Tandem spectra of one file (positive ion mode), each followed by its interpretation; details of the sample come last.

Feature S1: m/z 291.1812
138.1027	2 C7H12N3+ loss of C8H11NO2
145.1010	1 C11H13+ loss of C4H10N4O2
156.1132	5 C7H14N3O+ loss of C8H9NO
169.0860	1
172.1120	6 C12H14N+ loss of C3H9N3O2
173.0961	9 C12H13O+ loss of C3H10N4O
190.1226	4 C12H16NO+ loss of C3H7N3O
197.1071	1 C13H13N2+ loss of C2H10N2O2
214.1225	4 C14H16NO+ loss of CH7N3O
214.1336	1 C13H16N3+ loss of C2H7NO2
215.1178	2 C13H15N2O+ loss of C2H8N2O
227.9383	1
231.1491	13 C14H19N2O+ loss of CH4N2O
232.1331	15 C14H18NO2+ loss of CH5N3
232.1444	8 C13H18N3O+ loss of C2H5NO
233.1366	1
233.1480	1
250.9539	1
256.1443	8 C15H18N3O+ loss of H2O + NH3
257.1283	7
258.1317	1
273.1707	1 C15H21N4O+ loss of H2O
274.1549	14 C15H20N3O2+ loss of NH3
275.1596	1
291.1814	100 precursor
Result: Ion C15H23N4O2+, likely [M+H]+ of C15H22N4O2; structure open. tR 2.1 min.

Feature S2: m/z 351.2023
113.0708	1
123.0803	1
129.0696	1
143.0816	1
157.1012	3 C12H13+ loss of C5H14N4O4
174.1277	14 C12H16N+ loss of C5H11N3O4
175.1115	1
175.1310	1
192.1381	16 C12H18NO+ loss of C5H9N3O3
193.1415	1
199.1227	1
200.1069	6 C13H14NO+ loss of C4H13N3O3
217.1334	10 C13H17N2O+ loss of C4H10N2O3
233.1653	1
234.1592	2
251.1865	55 C13H23N4O+ loss of C4H4O3
252.1907	4
274.1427	2
291.1702	4 C16H23N2O3+ loss of CH4N2O
292.1541	4 C16H22NO4+ loss of CH5N3
299.1397	1
309.1808	1
313.2400	1
313.2732	1
316.1658	2
317.1496	7
333.1924	1
351.2026	100 precursor
Result: Ion C17H27N4O4+, likely [M+H]+ of C17H26N4O4; structure open. tR 2.1 min.
Possible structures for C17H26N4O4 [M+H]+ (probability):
- NC(N)=NCCCC(O)C(Cc1ccccc1)NC(=O)CCC(=O)O (in silico) 0.21
- something else 0.79

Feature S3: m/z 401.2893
109.0284	79 C6H5O2+
109.1012	100 C8H13+
111.0441	9 C6H7O2+
111.0804	10 C7H11O+
111.1168	29 C8H15+
113.0597	15 C6H9O2+
121.1011	11 C9H13+
123.0415	8
123.0803	18
123.1167	57 C9H15+
125.0959	7 C8H13O+
125.1325	18 C9H17+
127.0389	95 C6H7O3+
129.0545	14 C6H9O3+
137.0960	7 C9H13O+
137.1324	31 C10H17+
145.0495	10 C6H9O4+
151.1481	17 C11H19+
165.1637	16 C12H21+
181.1224	8 C11H17O2+
221.2265	8 C16H29+ loss of C6H12O6
237.2213	10 C16H29O+ loss of C6H12O5
239.2368	7 C16H31O+ loss of C6H10O5
257.2472	12 C16H33O2+ loss of C6H8O4
296.2954	12
297.2981	56
383.2791	47 C22H39O5+ loss of H2O
384.2823	8
Result: The ion is C22H41O6+. tR 7.3 min.

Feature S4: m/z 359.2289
116.0705	5 C5H10NO2+
118.0862	100 C5H12NO2+
119.0894	4
127.0390	11 C6H7O3+
129.0657	6 C5H9N2O2+
132.1019	14 C6H14NO2+
141.0658	5 C6H9N2O2+
145.0495	19 C6H9O4+
146.0983	4
163.0600	6 C6H11O5+ loss of C10H20N4
182.1287	3
183.1128	12 C9H15N2O2+ loss of C7H16N2O3
185.1650	6 C10H21N2O+ loss of C6H10N2O4
196.1443	71 C10H18N3O+ loss of C6H13NO4
197.1284	78 C10H17N2O2+ loss of C6H14N2O3
198.1320	7
200.1391	3
201.1230	8 C9H17N2O3+ loss of C7H14N2O2
214.1548	44 C10H20N3O2+ loss of C6H11NO3
224.1393	62 C11H18N3O2+ loss of C5H13NO3
225.1233	16 C11H17N2O3+ loss of C5H14N2O2
225.1416	3
231.1706	7 C11H23N2O3+ loss of C5H8N2O2
242.1498	21 C11H20N3O3+ loss of C5H11NO2
296.1972	3
313.2846	3
341.2183	68 C16H29N4O4+ loss of H2O
342.2214	8
Result: Ion C16H31N4O5+, likely [M+H]+ of C16H30N4O5; structure open. tR 1.8 min.

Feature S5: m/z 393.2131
112.0756	1
120.0807	2 C8H10N+
123.0802	1
157.1010	2 C12H13+
174.1277	11 C12H16N+
199.1230	6 C13H15N2+ loss of C6H14N2O5
200.1068	2 C13H14NO+ loss of C6H15N3O4
200.1393	3 C9H18N3O2+ loss of C10H11NO3
201.1233	1 C9H17N2O3+ loss of C10H12N2O2
216.1382	4 C14H18NO+ loss of C5H11N3O4
216.1494	6 C13H18N3+ loss of C6H11NO5
217.1333	5 C13H17N2O+ loss of C6H12N2O4
217.1527	1
233.1645	4 C14H21N2O+ loss of C5H8N2O4
235.1075	3 C12H15N2O3+ loss of C7H14N2O2
258.1601	25 C15H20N3O+ loss of C4H9NO4
259.1444	2 C15H19N2O2+ loss of C4H10N2O3
259.1629	2
275.1865	24
276.1899	2
293.1970	5 C15H25N4O2+ loss of C4H4O3
313.0885	1
313.1968	1
333.1808	2 C18H25N2O4+ loss of CH4N2O
334.1645	3 C18H24NO5+ loss of CH5N3
351.1908	1 C18H27N2O5+ loss of CH2N2
376.1865	10 C19H26N3O5+ loss of NH3
393.2131	100 precursor
Result: Ion C19H29N4O5+, likely [M+H]+ of C19H28N4O5; structure open. tR 3.0 min.

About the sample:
Sample origin: Streptomyces sp.
Instrument: Q Exactive
Sample: extract: methanol; medium: ISP-2 agar; time: 14 days; method: C18 reversed phase, positive mode DDA, Q Exactive; material: culture extract
Dataset: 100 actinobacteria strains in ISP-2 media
